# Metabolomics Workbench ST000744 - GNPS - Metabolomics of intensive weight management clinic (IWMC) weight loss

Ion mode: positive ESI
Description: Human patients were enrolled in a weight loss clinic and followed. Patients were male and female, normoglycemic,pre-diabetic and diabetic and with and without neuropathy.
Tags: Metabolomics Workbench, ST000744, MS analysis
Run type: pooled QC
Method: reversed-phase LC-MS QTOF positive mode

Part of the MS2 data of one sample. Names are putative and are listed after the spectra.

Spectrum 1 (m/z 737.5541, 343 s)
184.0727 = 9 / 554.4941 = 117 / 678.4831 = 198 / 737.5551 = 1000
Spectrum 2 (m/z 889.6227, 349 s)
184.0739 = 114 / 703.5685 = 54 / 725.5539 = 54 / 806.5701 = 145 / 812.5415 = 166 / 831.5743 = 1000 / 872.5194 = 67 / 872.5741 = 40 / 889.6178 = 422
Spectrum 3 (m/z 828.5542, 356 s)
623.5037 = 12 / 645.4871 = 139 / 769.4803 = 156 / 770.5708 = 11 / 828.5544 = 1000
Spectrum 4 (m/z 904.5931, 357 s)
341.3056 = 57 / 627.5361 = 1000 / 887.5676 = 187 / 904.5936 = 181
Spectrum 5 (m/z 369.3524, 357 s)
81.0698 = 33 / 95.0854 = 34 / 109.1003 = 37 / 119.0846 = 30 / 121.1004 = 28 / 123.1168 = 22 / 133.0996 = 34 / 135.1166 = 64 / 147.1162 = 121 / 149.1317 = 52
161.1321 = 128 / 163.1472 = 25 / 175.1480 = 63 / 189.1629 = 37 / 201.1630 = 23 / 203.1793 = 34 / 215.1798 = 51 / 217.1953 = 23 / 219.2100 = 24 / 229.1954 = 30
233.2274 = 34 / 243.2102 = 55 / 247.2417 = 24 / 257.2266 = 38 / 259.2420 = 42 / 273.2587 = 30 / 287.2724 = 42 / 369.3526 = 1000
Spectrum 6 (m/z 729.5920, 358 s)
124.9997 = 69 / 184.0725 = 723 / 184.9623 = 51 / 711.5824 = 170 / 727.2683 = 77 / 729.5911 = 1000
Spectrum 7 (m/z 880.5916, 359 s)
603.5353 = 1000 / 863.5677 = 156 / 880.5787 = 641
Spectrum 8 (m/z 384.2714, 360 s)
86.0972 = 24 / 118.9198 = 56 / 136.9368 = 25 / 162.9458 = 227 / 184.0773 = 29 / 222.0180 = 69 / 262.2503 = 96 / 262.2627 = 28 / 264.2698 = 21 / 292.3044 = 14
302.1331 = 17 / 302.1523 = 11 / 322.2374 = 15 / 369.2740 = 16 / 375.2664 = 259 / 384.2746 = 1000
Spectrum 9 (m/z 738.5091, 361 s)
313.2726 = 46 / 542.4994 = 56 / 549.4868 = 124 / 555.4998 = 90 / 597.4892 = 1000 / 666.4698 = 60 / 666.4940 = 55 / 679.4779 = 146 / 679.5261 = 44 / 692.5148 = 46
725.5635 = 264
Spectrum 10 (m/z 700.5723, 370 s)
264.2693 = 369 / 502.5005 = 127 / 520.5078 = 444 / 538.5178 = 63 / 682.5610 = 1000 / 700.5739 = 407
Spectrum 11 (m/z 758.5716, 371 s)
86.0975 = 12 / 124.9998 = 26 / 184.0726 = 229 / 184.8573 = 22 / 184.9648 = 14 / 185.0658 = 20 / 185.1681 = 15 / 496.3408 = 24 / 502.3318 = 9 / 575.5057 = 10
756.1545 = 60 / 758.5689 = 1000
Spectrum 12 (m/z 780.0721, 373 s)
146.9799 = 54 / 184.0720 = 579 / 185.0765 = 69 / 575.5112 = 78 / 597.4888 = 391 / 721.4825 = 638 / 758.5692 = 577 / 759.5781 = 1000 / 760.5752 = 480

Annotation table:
1 (737.5541): Ion C40H79N2NaO6P+, likely [M+Na]+ of C40H79N2O6P; structure open. Confidence 0.99.
Assigned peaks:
  m/z 678.4831 C37H70NNaO6P+
  m/z 737.5551 C40H79N2NaO6P+ precursor
2 (889.6227): No confident match or formula.
3 (828.5542): Ion C46H80NNaO8P+, likely [M+Na]+ of C46H80NO8P; structure open. Likely class: Glycerophospholipids. Confidence 0.92.
Assigned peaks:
  m/z 769.4803 C43H71NaO8P+
  m/z 828.5544 C46H80NNaO8P+ precursor
4 (904.5931): Ion C47H87NO13P+, likely [M+NH4]+ of C47H83O13P; structure open. Likely class: Glycerophospholipids.
Assigned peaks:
  m/z 341.3056 C21H41O3+
  m/z 627.5361 C41H71O4+
  m/z 887.5676 C47H84O13P+
  m/z 904.5936 C47H87NO13P+ precursor
5 (369.3524): Ion formula C27H45+; adduct and structure open. Likely class: Steroids and steroid derivatives. Confidence 1.00.
Assigned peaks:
  m/z 81.0698 C6H9+
  m/z 95.0854 C7H11+
  m/z 109.1003 C8H13+
  m/z 119.0846 C9H11+
  m/z 121.1004 C9H13+
  m/z 123.1168 C9H15+
  m/z 135.1166 C10H15+
  m/z 147.1162 C11H15+
  m/z 149.1317 C11H17+
  m/z 161.1321 C12H17+
  m/z 163.1472 C12H19+
  m/z 175.1480 C13H19+
  m/z 189.1629 C14H21+
  m/z 201.1630 C15H21+
  m/z 203.1793 C15H23+
  m/z 215.1798 C16H23+
  m/z 217.1953 C16H25+
  m/z 219.2100 C16H27+
  m/z 229.1954 C17H25+
  m/z 233.2274 C17H29+
  m/z 243.2102 C18H27+
  m/z 247.2417 C18H31+
  m/z 257.2266 C19H29+
  m/z 259.2420 C19H31+
  m/z 273.2587 C20H33+
  m/z 287.2724 C21H35+
  m/z 369.3526 C27H45+ precursor
6 (729.5920): Level 3: SM 36:2;O2 | C41H81N2O6P | [M+H]+.
Assigned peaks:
  m/z 124.9997 C2H6O4P+
  m/z 184.0725 C5H15NO4P+
  m/z 711.5824 C41H80N2O5P+
  m/z 729.5911 C41H82N2O6P+ precursor
7 (880.5916): Ion C45H87NO13P+, likely [M+NH4]+ of C45H83O13P; structure open. Likely class: Glycerophospholipids.
Assigned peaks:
  m/z 603.5353 C39H71O4+
  m/z 863.5677 C45H84O13P+
8 (384.2714): No annotation.
9 (738.5091): [M+H]+ of PE 36:5, C41H72NO8P (rule-based lipid annotation).
Assigned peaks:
  m/z 313.2726 C19H37O3+
  m/z 549.4868 C35H65O4+
  m/z 555.4998 C34H67O5+
  m/z 597.4892 C39H65O4+
10 (700.5723): Level 3: HexCer 18:1;O2/16:0 | C40H77NO8 | [M+H]+.
Assigned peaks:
  m/z 264.2693 C18H34N+
  m/z 502.5005 C34H64NO+
  m/z 520.5078 C34H66NO2+
  m/z 538.5178 C34H68NO3+
  m/z 682.5610 C40H76NO7+
  m/z 700.5739 C40H78NO8+ precursor
11 (758.5716): Level 3: PC 34:2 | C42H80NO8P | [M+H]+.
Assigned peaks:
  m/z 86.0975 C5H12N+
  m/z 124.9998 C2H6O4P+
  m/z 184.0726 C5H15NO4P+
  m/z 496.3408 C24H51NO7P+
  m/z 502.3318 C26H49NO6P+
  m/z 575.5057 C37H67O4+
  m/z 758.5689 C42H81NO8P+ precursor
12 (780.0721): No confident match or formula.
